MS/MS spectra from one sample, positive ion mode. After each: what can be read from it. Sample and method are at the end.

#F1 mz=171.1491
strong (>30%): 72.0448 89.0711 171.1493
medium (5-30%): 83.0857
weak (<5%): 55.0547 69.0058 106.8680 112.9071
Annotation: C9H19N2O+; most likely C9H18N2O as [M+H]+. No structure assigned. Estimated probability 0.90. Observed at 795 s.
Structure candidates for C9H18N2O [M+H]+, most likely first: 3-Cyclohexyl-1,1-dimethylurea, CN(C)C(=O)NC1CCCCC1 0.14 | something else 0.86
Assigned peaks: 171.1493 = precursor | 89.0711 = C3H9N2O+ (loss of C6H10) | 83.0857 = C6H11+ (loss of C3H8N2O) | 72.0448 = C3H6NO+ (loss of C6H13N) | 55.0547 = C4H7+

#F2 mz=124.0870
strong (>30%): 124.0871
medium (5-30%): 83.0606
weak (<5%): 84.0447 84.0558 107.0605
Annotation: Ion formula C6H10N3+; adduct and structure open. Estimated probability 1.00. Observed at 822 s.
Assigned peaks: 124.0871 = precursor | 107.0605 = C6H7N2+ (loss of NH3) | 84.0558 = C3H6N3+ (loss of C3H4) | 83.0606 = C4H7N2+ (loss of C2H3N)

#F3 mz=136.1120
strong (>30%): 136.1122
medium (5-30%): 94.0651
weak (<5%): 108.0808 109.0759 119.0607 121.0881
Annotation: Ion formula C9H14N+; adduct and structure open. Estimated probability 1.00. Observed at 824 s.
Assigned peaks: 136.1122 = precursor | 121.0881 = C8H11N+• | 108.0808 = C7H10N+ (loss of C2H4) | 94.0651 = C6H8N+ (loss of C3H6)

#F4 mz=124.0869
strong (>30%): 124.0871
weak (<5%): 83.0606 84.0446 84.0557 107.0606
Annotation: Ion formula C6H10N3+; adduct and structure open. Class: Diazines. Estimated probability 1.00. Observed at 791 s.
Assigned peaks: 124.0871 = precursor | 107.0606 = C6H7N2+ (loss of NH3) | 84.0557 = C3H6N3+ (loss of C3H4) | 83.0606 = C4H7N2+ (loss of C2H3N)

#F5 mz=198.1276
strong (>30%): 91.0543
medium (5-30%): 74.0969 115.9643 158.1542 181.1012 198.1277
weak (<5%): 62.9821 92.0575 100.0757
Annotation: Ion formula C14H16N+; adduct and structure open. Class: Benzene and substituted derivatives. Estimated probability 1.00. Observed at 790 s.
Assigned peaks: 198.1277 = precursor | 181.1012 = C14H13+ (loss of NH3) | 91.0543 = C7H7+

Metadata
Acquired on: Q Exactive
Sample: run type: blank
Study: ONR Primary - Rat - fecal
